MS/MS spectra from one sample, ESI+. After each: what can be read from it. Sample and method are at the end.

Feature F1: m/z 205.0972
m/z 97.0081 2%; 118.0654 25% "C8H8N+ (C3H5NO2 lost)"; 125.0027 3%; 132.0809 6% "C9H10N+ (C2H3NO2 lost)"; 142.0651 2% "C10H8N+ (CH5NO2 lost)"; 143.0731 3%; 144.0809 11% "C10H10N+ (CH3NO2 lost)"; 146.0601 50% "C9H8NO+ (C2H5NO lost)"; 159.0918 7% "C10H11N2+ (CH2O2 lost)"; 163.0180 2%; 170.0601 4% "C11H8NO+ (H2O + NH3 lost)"; 181.0288 3%; 188.0706 100% "C11H10NO2+ (NH3 lost)"; 205.0974 2% "C11H13N2O2+ (precursor)".
Annotation: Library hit: Tryptophan; C11H12N2O2; [M+H]+; NC(Cc1c[nH]c2ccccc12)C(=O)O. Could also be O=C(O)CNCc1c[nH]c2ccccc12. (Indoles and derivatives). It comes off at 1.1 min.

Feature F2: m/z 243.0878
m/z 103.0545 1% "C8H7+"; 130.0652 1% "C9H8N+"; 145.0763 3% "C9H9N2+ (C3H2N2O2 lost)"; 157.0635 1%; 170.0713 4% "C10H8N3+ (C2H3NO2 lost)"; 172.0870 23% "C10H10N3+ (C2HNO2 lost)"; 190.0976 1%; 198.0661 11% "C11H8N3O+ (CH3NO lost)"; 200.0820 2% "C11H10N3O+ (HNCO lost)"; 216.0769 13% "C11H10N3O2+ (HCN lost)"; 243.0879 100% "C12H11N4O2+ (precursor)".
Annotation: C12H10N4O2, seen as [M+H]+. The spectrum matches lumichrome, Cc1cc2nc3nc(O)nc(O)c3nc2cc1C (MSI level 2). It comes off at 2.4 min.

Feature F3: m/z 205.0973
m/z 118.0654 21% "C8H8N+ (C3H5NO2 lost)"; 132.0809 5% "C9H10N+ (C2H3NO2 lost)"; 142.0653 2% "C10H8N+ (CH5NO2 lost)"; 143.0730 3%; 144.0809 10% "C10H10N+ (CH3NO2 lost)"; 146.0601 46% "C9H8NO+ (C2H5NO lost)"; 159.0917 7% "C10H11N2+ (CH2O2 lost)"; 170.0599 3% "C11H8NO+ (H2O + NH3 lost)"; 188.0707 100% "C11H10NO2+ (NH3 lost)".
Annotation: C11H12N2O2, seen as [M+H]+. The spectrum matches Tryptophan, NC(Cc1c[nH]c2ccccc12)C(=O)O (MSI level 2). The isomer O=C(O)CNCc1c[nH]c2ccccc12 fits about as well. Class: Indoles and derivatives. It comes off at 1.0 min.

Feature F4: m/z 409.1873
m/z 67.0582 7%; 118.0655 15% "C8H8N+"; 132.0807 5% "C9H10N+"; 143.0731 2%; 144.0809 12% "C10H10N+"; 146.0600 46% "C9H8NO+"; 159.0922 3% "C10H11N2+ tryptophan immonium"; 170.0601 3% "C11H8NO+"; 188.0707 96% "C11H10NO2+"; 205.0972 100% "C11H13N2O2+"; 325.1433 3%; 345.8123 3%.
Annotation: Neutral formula C11H12N2O2 ([2M+H]+); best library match Tryptophan, SMILES NC(Cc1c[nH]c2ccccc12)C(=O)O. Class: Indoles and derivatives. It comes off at 0.9 min.

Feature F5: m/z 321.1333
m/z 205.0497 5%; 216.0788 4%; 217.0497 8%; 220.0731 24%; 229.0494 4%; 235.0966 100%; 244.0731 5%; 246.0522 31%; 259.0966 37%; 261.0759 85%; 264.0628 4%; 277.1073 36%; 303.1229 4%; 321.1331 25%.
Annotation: No confident match or formula. It comes off at 3.4 min.

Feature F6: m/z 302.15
m/z 70.0659 35%; 114.0553 20%; 116.0708 21%; 130.0652 20%; 132.0808 47% "C9H10N+"; 142.0651 7%; 144.0808 16% "C10H10N+"; 159.0916 100% "C10H11N2+"; 170.0600 28% "C11H8NO+"; 171.0762 7%; 257.1280 5%; 284.1110 4%; 285.1232 100% "C16H17N2O3+ (NH3 lost)"; 302.1497 39% "C16H20N3O3+ (precursor)".
Annotation: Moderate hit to trp-pro, NC(Cc1c[nH]c2ccccc12)C(=O)N1CCCC1C(=O)O; C16H19N3O3 as [M+H]+. The formula is firmer than the structure. Belongs to Organic acids and derivatives > Carboxylic acids and derivatives. It comes off at 2.0 min.

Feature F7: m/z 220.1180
m/z 70.0295 5% "C3H4NO+"; 72.0452 10% "C3H6NO+"; 85.0654 8% "C5H9O+"; 86.0607 4%; 90.0555 100% "C3H8NO2+"; 95.0496 4% "C6H7O+"; 98.0242 10% "C4H4NO2+"; 103.0758 7% "C5H11O2+"; 116.0345 14% "C4H6NO3+"; 124.0760 10% "C7H10NO+ (C2H8O4 lost)"; 142.0863 6% "C7H12NO2+ (C2H6O3 lost)"; 184.0969 26% "C9H14NO3+ (2 H2O lost)"; 202.1075 34% "C9H16NO4+ (H2O lost)"; 220.1179 53% "C9H18NO5+ (precursor)".
Annotation: Putatively pantothenic acid (C9H17NO5, [M+H]+): CC(C)(CO)C(O)C(=O)NCCC(=O)O. (Organooxygen compounds). It comes off at 0.7 min.

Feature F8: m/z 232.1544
m/z 60.0816 9% "C3H10N+"; 85.0291 100% "C4H5O2+"; 144.1019 3% "C7H14NO2+ (C4H8O2 lost)"; 173.0809 19% "C8H13O4+ (C3H9N lost)"; 232.1544 51% "C11H22NO4+ (precursor)".
Annotation: Lipid CAR 4:0 (C11H22NO4, [M]+), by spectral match. Branching and the place of the chain on the backbone are not determined. It comes off at 0.7 min.

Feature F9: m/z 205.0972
m/z 97.0081 5%; 118.0654 25% "C8H8N+ (C3H5NO2 lost)"; 125.0028 6%; 132.0809 6% "C9H10N+ (C2H3NO2 lost)"; 139.0182 4%; 143.0730 4%; 144.0809 11% "C10H10N+ (CH3NO2 lost)"; 146.0601 52% "C9H8NO+ (C2H5NO lost)"; 152.9973 3%; 159.0917 6% "C10H11N2+ (CH2O2 lost)"; 163.0182 4%; 170.0601 4% "C11H8NO+ (H2O + NH3 lost)"; 181.0287 6%; 188.0706 100% "C11H10NO2+ (NH3 lost)".
Annotation: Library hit: Tryptophan; C11H12N2O2; [M+H]+; NC(Cc1c[nH]c2ccccc12)C(=O)O. Ambiguous: O=C(O)CNCc1c[nH]c2ccccc12 fits too. (Indoles and derivatives). It comes off at 1.2 min.

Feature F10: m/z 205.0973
m/z 118.0655 22% "C8H8N+ (C3H5NO2 lost)"; 130.0655 2% "C9H8N+ (C2H5NO2 lost)"; 132.0810 6% "C9H10N+ (C2H3NO2 lost)"; 142.0653 2% "C10H8N+ (CH5NO2 lost)"; 143.0731 3%; 144.0809 11% "C10H10N+ (CH3NO2 lost)"; 146.0602 51% "C9H8NO+ (C2H5NO lost)"; 159.0918 6% "C10H11N2+ (CH2O2 lost)"; 170.0601 3% "C11H8NO+ (H2O + NH3 lost)"; 188.0707 100% "C11H10NO2+ (NH3 lost)".
Annotation: Putatively Tryptophan (C11H12N2O2, [M+H]+): NC(Cc1c[nH]c2ccccc12)C(=O)O Could also be O=C(O)CNCc1c[nH]c2ccccc12. Compound class: Indoles and derivatives. It comes off at 0.9 min.

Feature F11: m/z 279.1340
m/z 57.0708 3%; 70.0659 39% "C4H8N+ pyrrolinium (proline/pyrrolidine immonium)"; 91.0549 24% "C7H7+ benzyl/tropylium"; 114.0552 3% "C5H8NO2+"; 116.0710 100% "C5H10NO2+"; 119.0495 15% "C8H7O+"; 121.0288 6%; 136.0759 94% "C8H10NO+ tyrosine immonium"; 147.0440 3% "C9H7O2+"; 149.0235 41%; 167.0340 3%; 255.9661 4%; 262.1078 5% "C14H16NO4+ (NH3 lost)"; 279.1340 40% "C14H19N2O4+ (precursor)".
Annotation: C14H18N2O4, seen as [M+H]+. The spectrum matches tyrosyl-proline, NC(Cc1ccc(O)cc1)C(=O)N1CCCC1C(=O)O (MSI level 2). Compound class: Organic acids and derivatives > Carboxylic acids and derivatives. It comes off at 0.9 min.

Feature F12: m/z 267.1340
m/z 56.0504 16% "C3H6N+"; 74.0608 100% "C3H8NO+"; 84.0450 2% "C4H6NO+"; 101.0715 2% "C4H9N2O+"; 120.0810 45% "C8H10N+ phenylalanine immonium"; 166.0863 54% "C9H12NO2+"; 221.1288 7% "C12H17N2O2+ (CH2O2 lost)"; 239.0002 6%; 249.1238 7% "C13H17N2O3+ (H2O lost)"; 267.1343 31% "C13H19N2O4+ (precursor)".
Annotation: Level 2: H-Thr-Phe-OH | C13H18N2O4 | [M+H]+ | CC(O)C(N)C(=O)NC(Cc1ccccc1)C(=O)O. It comes off at 1.1 min.

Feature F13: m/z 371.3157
m/z 55.0551 18% "C4H7+"; 57.0708 16% "C4H9+"; 71.0862 20% "C5H11+"; 72.0814 4%; 83.0499 17% "C5H7O+"; 84.0527 3%; 101.0602 46% "C5H9O2+"; 102.1018 2%; 111.0442 37% "C6H7O2+"; 129.0548 82% "C6H9O3+"; 147.0652 100% "C6H11O4+"; 241.1815 9%; 259.1907 11% "C14H27O4+"; 371.3155 4% "C22H43O4+ (precursor)".
Annotation: C22H42O4, seen as [M+H]+. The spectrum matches Di(2-ethylhexyl) adipate, CCCCC(CC)COC(=O)CCCCC(=O)OCC(CC)CCCC (MSI level 2). Isomers are not excluded. It comes off at 3.5 min.

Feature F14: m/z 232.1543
m/z 60.0816 10% "C3H10N+"; 85.0291 100% "C4H5O2+"; 144.1022 2% "C7H14NO2+ (C4H8O2 lost)"; 173.0809 19% "C8H13O4+ (C3H9N lost)"; 232.1544 52% "C11H22NO4+ (precursor)".
Annotation: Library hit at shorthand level: CAR 4:0 | C11H22NO4 | [M]+. It comes off at 0.7 min.

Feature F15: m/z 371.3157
m/z 55.0550 20% "C4H7+"; 57.0707 19% "C4H9+"; 57.9554 3%; 59.0500 3% "C3H7O+"; 71.0862 21% "C5H11+"; 83.0500 16% "C5H7O+"; 101.0601 48% "C5H9O2+"; 111.0445 35% "C6H7O2+"; 129.0547 84% "C6H9O3+"; 147.0651 100% "C6H11O4+"; 162.1463 3%; 241.1797 7% "C14H25O3+"; 259.1903 14% "C14H27O4+".
Annotation: Level 2: Di(2-ethylhexyl) adipate | C22H42O4 | [M+H]+ | CCCCC(CC)COC(=O)CCCCC(=O)OCC(CC)CCCC No standard was run, so an isomer is possible. Belongs to Lipids and lipid-like molecules / Fatty Acyls. It comes off at 3.0 min.

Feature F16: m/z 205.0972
m/z 118.0654 24% "C8H8N+ (C3H5NO2 lost)"; 130.0654 2% "C9H8N+ (C2H5NO2 lost)"; 132.0809 6% "C9H10N+ (C2H3NO2 lost)"; 142.0650 2% "C10H8N+ (CH5NO2 lost)"; 143.0730 3%; 144.0809 11% "C10H10N+ (CH3NO2 lost)"; 146.0601 51% "C9H8NO+ (C2H5NO lost)"; 159.0917 6% "C10H11N2+ (CH2O2 lost)"; 170.0601 4% "C11H8NO+ (H2O + NH3 lost)"; 188.0706 100% "C11H10NO2+ (NH3 lost)"; 205.0975 2% "C11H13N2O2+ (precursor)".
Annotation: [M+H]+ of Tryptophan (C11H12N2O2); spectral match. c12ccccc1[nH]cc2CC(N)C(=O)O The isomer O=C(O)CNCc1c[nH]c2ccccc12 fits about as well. Class: Organoheterocyclic compounds / Indoles and derivatives. It comes off at 1.0 min.

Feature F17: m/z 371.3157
m/z 55.0550 19% "C4H7+"; 57.0708 21% "C4H9+"; 59.0499 4% "C3H7O+"; 71.0863 23% "C5H11+"; 72.0510 3%; 83.0498 17% "C5H7O+"; 91.0578 3%; 101.0601 51% "C5H9O2+"; 111.0446 39% "C6H7O2+"; 129.0547 78% "C6H9O3+"; 147.0652 100% "C6H11O4+"; 175.1698 3%; 241.1796 11% "C14H25O3+"; 259.1901 11% "C14H27O4+".
Annotation: Di(2-ethylhexyl) adipate, C22H42O4, [M+H]+, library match (level 2). SMILES CCCCC(CC)COC(=O)CCCCC(=O)OCC(CC)CCCC. (Lipids and lipid-like molecules / Fatty Acyls). It comes off at 3.6 min.

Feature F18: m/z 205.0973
m/z 118.0655 21% "C8H8N+ (C3H5NO2 lost)"; 132.0809 6% "C9H10N+ (C2H3NO2 lost)"; 143.0730 3%; 144.0809 10% "C10H10N+ (CH3NO2 lost)"; 146.0601 45% "C9H8NO+ (C2H5NO lost)"; 159.0919 6% "C10H11N2+ (CH2O2 lost)"; 170.0601 3% "C11H8NO+ (H2O + NH3 lost)"; 188.0707 100% "C11H10NO2+ (NH3 lost)".
Annotation: [M+H]+, C11H12N2O2, c1[nH]c2ccccc2c1CC(N)C(=O)O, Tryptophan [level 2] The isomer O=C(O)CNCc1c[nH]c2ccccc12 fits about as well. It comes off at 0.9 min.

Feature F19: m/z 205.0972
m/z 118.0655 24% "C8H8N+ (C3H5NO2 lost)"; 130.0652 2% "C9H8N+ (C2H5NO2 lost)"; 132.0810 7% "C9H10N+ (C2H3NO2 lost)"; 142.0655 3% "C10H8N+ (CH5NO2 lost)"; 143.0731 3%; 144.0809 13% "C10H10N+ (CH3NO2 lost)"; 146.0602 53% "C9H8NO+ (C2H5NO lost)"; 159.0918 7% "C10H11N2+ (CH2O2 lost)"; 170.0601 4% "C11H8NO+ (H2O + NH3 lost)"; 188.0708 100% "C11H10NO2+ (NH3 lost)".
Annotation: Tryptophan, C11H12N2O2, [M+H]+, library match (level 2). SMILES C(=O)(O)C(N)Cc1c[nH]c2ccccc12 Could also be O=C(O)CNCc1c[nH]c2ccccc12. Belongs to Organoheterocyclic compounds / Indoles and derivatives. It comes off at 0.9 min.

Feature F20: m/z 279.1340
m/z 70.0659 32% "C4H8N+ pyrrolinium (proline/pyrrolidine immonium)"; 91.0548 24% "C7H7+ benzyl/tropylium"; 114.0552 4% "C5H8NO2+"; 116.0710 100% "C5H10NO2+"; 119.0495 16% "C8H7O+"; 121.0649 2% "C8H9O+"; 136.0758 91% "C8H10NO+ tyrosine immonium"; 147.0437 4% "C9H7O2+"; 149.0235 12%; 262.1076 5% "C14H16NO4+ (NH3 lost)"; 279.1341 40% "C14H19N2O4+ (precursor)".
Annotation: tyrosyl-proline, C14H18N2O4, [M+H]+, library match (level 2). SMILES NC(Cc1ccc(O)cc1)C(=O)N1CCCC1C(=O)O. It comes off at 0.8 min.

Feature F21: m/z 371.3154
m/z 55.0551 22% "C4H7+"; 57.0706 21% "C4H9+"; 59.0497 4% "C3H7O+"; 71.0861 18% "C5H11+"; 72.0817 4%; 83.0496 11% "C5H7O+"; 101.0601 55% "C5H9O2+"; 111.0443 38% "C6H7O2+"; 129.0546 88% "C6H9O3+"; 143.0703 4%; 147.0650 100% "C6H11O4+"; 241.1792 7%; 259.1891 6%; 301.1328 3%.
Annotation: [M+H]+ of Di(2-ethylhexyl) adipate (C22H42O4); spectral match. C(CC)CC(CC)COC(=O)CCCCC(=O)OCC(CC)CCCC. It comes off at 3.2 min.

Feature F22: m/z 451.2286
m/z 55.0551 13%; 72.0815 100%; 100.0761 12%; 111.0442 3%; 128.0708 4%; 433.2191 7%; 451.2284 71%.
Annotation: Unknown. It comes off at 1.8 min.

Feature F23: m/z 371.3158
m/z 55.0550 13% "C4H7+"; 57.0707 16% "C4H9+"; 71.0863 15% "C5H11+"; 83.0499 21% "C5H7O+"; 91.0579 3%; 101.0602 46% "C5H9O2+"; 111.0443 42% "C6H7O2+"; 129.0546 77% "C6H9O3+"; 147.0652 100% "C6H11O4+"; 241.1796 10% "C14H25O3+"; 259.1907 15% "C14H27O4+"; 355.0708 6%; 371.3155 3% "C22H43O4+ (precursor)".
Annotation: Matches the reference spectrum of Di(2-ethylhexyl) adipate. Formula C22H42O4, ion [M+H]+, structure CCCCC(CC)COC(=O)CCCCC(=O)OCC(CC)CCCC. It comes off at 3.0 min.

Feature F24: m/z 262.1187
m/z 91.0547 27%; 130.0651 15% "C9H8N+ indolylmethyl (quinolinium)"; 132.0809 19% "C9H10N+"; 142.0652 5% "C10H8N+"; 144.0807 24% "C10H10N+"; 157.0756 4%; 159.0917 31% "C10H11N2+ tryptophan immonium"; 170.0604 11% "C11H8NO+ (C2H8N2O2 lost)"; 175.0865 8%; 203.0815 25% "C11H11N2O2+ (C2H5NO lost)"; 245.0921 100% "C13H13N2O3+ (NH3 lost)"; 262.1181 7% "C13H16N3O3+ (precursor)".
Annotation: [M+H]+ of Trp-gly (C13H15N3O3); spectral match. NC(Cc1c[nH]c2ccccc12)C(=O)NCC(=O)O No standard was run, so an isomer is possible. Class: Organic acids and derivatives / Carboxylic acids and derivatives. It comes off at 1.2 min.

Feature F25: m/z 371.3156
m/z 55.0549 16% "C4H7+"; 57.0706 16% "C4H9+"; 59.0498 3% "C3H7O+"; 71.0864 21% "C5H11+"; 83.0497 14% "C5H7O+"; 98.9643 2%; 101.0601 49% "C5H9O2+"; 104.8582 2%; 111.0445 38% "C6H7O2+"; 129.0547 91% "C6H9O3+"; 147.0653 100% "C6H11O4+"; 241.1793 11%; 259.1903 10% "C14H27O4+".
Annotation: [M+H]+, C22H42O4, CCCCC(CC)COC(=O)CCCCC(=O)OCC(CC)CCCC, Di(2-ethylhexyl) adipate [level 2] No standard was run, so an isomer is possible. Belongs to Fatty Acyls. It comes off at 3.6 min.

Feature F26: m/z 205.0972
m/z 97.0081 4%; 118.0654 23% "C8H8N+ (C3H5NO2 lost)"; 125.0027 4%; 132.0809 6% "C9H10N+ (C2H3NO2 lost)"; 139.0181 3%; 143.0731 3%; 144.0809 11% "C10H10N+ (CH3NO2 lost)"; 146.0601 49% "C9H8NO+ (C2H5NO lost)"; 152.9975 3%; 159.0917 7% "C10H11N2+ (CH2O2 lost)"; 163.0182 4%; 170.0601 4% "C11H8NO+ (H2O + NH3 lost)"; 181.0289 5%; 188.0706 100% "C11H10NO2+ (NH3 lost)".
Annotation: [M+H]+, C11H12N2O2, NC(Cc1c[nH]c2ccccc12)C(=O)O, Tryptophan [level 2] Alternative with the same formula: O=C(O)CNCc1c[nH]c2ccccc12. Compound class: Organoheterocyclic compounds > Indoles and derivatives. It comes off at 1.1 min.

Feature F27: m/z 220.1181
m/z 55.9352 6%; 70.0294 5% "C3H4NO+"; 72.0452 10% "C3H6NO+"; 85.0653 5% "C5H9O+"; 86.0607 8%; 90.0556 100% "C3H8NO2+"; 90.9483 8%; 98.0243 9% "C4H4NO2+"; 116.0346 15% "C4H6NO3+"; 124.0757 11% "C7H10NO+ (C2H8O4 lost)"; 150.9688 6%; 184.0969 22% "C9H14NO3+ (2 H2O lost)"; 202.1074 42% "C9H16NO4+ (H2O lost)"; 220.1182 60% "C9H18NO5+ (precursor)".
Annotation: [M+H]+, C9H17NO5, CC(C)(CO)C(O)C(=O)NCCC(=O)O, pantothenic acid [level 2]. Compound class: Organic oxygen compounds > Organooxygen compounds. It comes off at 0.7 min.

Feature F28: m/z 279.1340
m/z 70.0659 35% "C4H8N+ pyrrolinium (proline/pyrrolidine immonium)"; 91.0548 24% "C7H7+ benzyl/tropylium"; 114.0555 3% "C5H8NO2+"; 116.0710 100% "C5H10NO2+"; 119.0494 15% "C8H7O+"; 136.0758 91% "C8H10NO+ tyrosine immonium"; 147.0445 4% "C9H7O2+"; 149.0235 11%; 262.1073 4% "C14H16NO4+ (NH3 lost)"; 279.1341 39% "C14H19N2O4+ (precursor)".
Annotation: Neutral formula C14H18N2O4 ([M+H]+); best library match tyrosyl-proline, SMILES NC(Cc1ccc(O)cc1)C(=O)N1CCCC1C(=O)O. It comes off at 0.9 min.

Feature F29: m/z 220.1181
m/z 70.0295 4% "C3H4NO+"; 72.0451 10% "C3H6NO+"; 85.0655 8% "C5H9O+"; 86.0607 10%; 90.0556 100% "C3H8NO2+"; 90.9484 5%; 98.0243 10% "C4H4NO2+"; 103.0759 7% "C5H11O2+"; 116.0345 16% "C4H6NO3+"; 124.0758 11% "C7H10NO+ (C2H8O4 lost)"; 142.0863 7% "C7H12NO2+ (C2H6O3 lost)"; 184.0969 25% "C9H14NO3+ (2 H2O lost)"; 202.1075 40% "C9H16NO4+ (H2O lost)"; 220.1180 59% "C9H18NO5+ (precursor)".
Annotation: Neutral formula C9H17NO5 ([M+H]+); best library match pantothenic acid, SMILES CC(C)(CO)C(O)C(=O)NCCC(=O)O. It comes off at 0.6 min.

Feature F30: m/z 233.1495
m/z 56.0504 11% "C3H6N+"; 58.0659 2% "C3H8N+"; 74.0608 100% "C3H8NO+"; 84.0452 3% "C4H6NO+"; 85.0292 4% "C4H5O2+"; 86.0324 2%; 86.0971 17% "C5H12N+"; 132.1020 25% "C6H14NO2+"; 169.1333 2% "C9H17N2O+ (CH2O2 + H2O lost)"; 187.1442 18% "C9H19N2O2+ (CH2O2 lost)"; 215.1390 7% "C10H19N2O3+ (H2O lost)"; 233.1496 24% "C10H21N2O4+ (precursor)".
Annotation: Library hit: Threonylleucine; C10H20N2O4; [M+H]+; CC(C)CC(NC(=O)C(N)C(C)O)C(=O)O. No standard was run, so an isomer is possible. It comes off at 0.6 min.

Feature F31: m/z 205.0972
m/z 97.0081 2%; 118.0654 25% "C8H8N+ (C3H5NO2 lost)"; 125.0028 4%; 132.0810 6% "C9H10N+ (C2H3NO2 lost)"; 139.0183 2%; 142.0653 2% "C10H8N+ (CH5NO2 lost)"; 143.0731 4%; 144.0809 12% "C10H10N+ (CH3NO2 lost)"; 146.0601 52% "C9H8NO+ (C2H5NO lost)"; 159.0918 7% "C10H11N2+ (CH2O2 lost)"; 163.0183 3%; 170.0599 4% "C11H8NO+ (H2O + NH3 lost)"; 181.0287 3%; 188.0707 100% "C11H10NO2+ (NH3 lost)".
Annotation: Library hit: Tryptophan; C11H12N2O2; [M+H]+; NC(Cc1c[nH]c2ccccc12)C(=O)O. Alternative with the same formula: O=C(O)CNCc1c[nH]c2ccccc12. Compound class: Organoheterocyclic compounds / Indoles and derivatives. It comes off at 0.8 min.

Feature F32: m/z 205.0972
m/z 118.0655 24% "C8H8N+ (C3H5NO2 lost)"; 132.0810 7% "C9H10N+ (C2H3NO2 lost)"; 142.0653 3% "C10H8N+ (CH5NO2 lost)"; 143.0730 4%; 144.0809 11% "C10H10N+ (CH3NO2 lost)"; 146.0602 50% "C9H8NO+ (C2H5NO lost)"; 159.0917 7% "C10H11N2+ (CH2O2 lost)"; 170.0600 5% "C11H8NO+ (H2O + NH3 lost)"; 188.0707 100% "C11H10NO2+ (NH3 lost)"; 205.0969 2% "C11H13N2O2+ (precursor)".
Annotation: [M+H]+ of Tryptophan (C11H12N2O2); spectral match. NC(Cc1c[nH]c2ccccc12)C(=O)O The isomer O=C(O)CNCc1c[nH]c2ccccc12 fits about as well. Belongs to Organoheterocyclic compounds / Indoles and derivatives. It comes off at 1.1 min.

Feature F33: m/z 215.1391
m/z 55.0552 6% "C4H7+"; 70.0659 24% "C4H8N+ pyrrolinium (proline/pyrrolidine immonium)"; 72.0815 63% "C4H10N+ valine immonium"; 86.0971 7% "C5H12N+"; 99.0922 3%; 116.0710 100% "C5H10NO2+ (C5H9NO lost)"; 125.0710 4% "C6H9N2O+ (C4H10O2 lost)"; 127.0867 6% "C6H11N2O+ (C4H8O2 lost)"; 141.1027 4%; 169.0607 7%; 169.1334 8%; 197.0921 11%; 197.1288 4%; 215.1400 21% "C10H19N2O3+ (precursor)".
Annotation: Neutral formula C10H18N2O3 ([M+H]+); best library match Valylproline, SMILES CC(C)C(N)C(=O)N1CCCC1C(=O)O. Class: Organic acids and derivatives > Carboxylic acids and derivatives. It comes off at 0.7 min.

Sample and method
Species: Curvularia lunata
Mass spectrometer: Q Exactive Plus
Preparation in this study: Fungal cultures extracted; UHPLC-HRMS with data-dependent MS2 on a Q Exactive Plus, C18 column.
Method: UHPLC-HRMS ddMS2 C18 Q Exactive Plus
Study: environmental fungi dataset 01
Tags: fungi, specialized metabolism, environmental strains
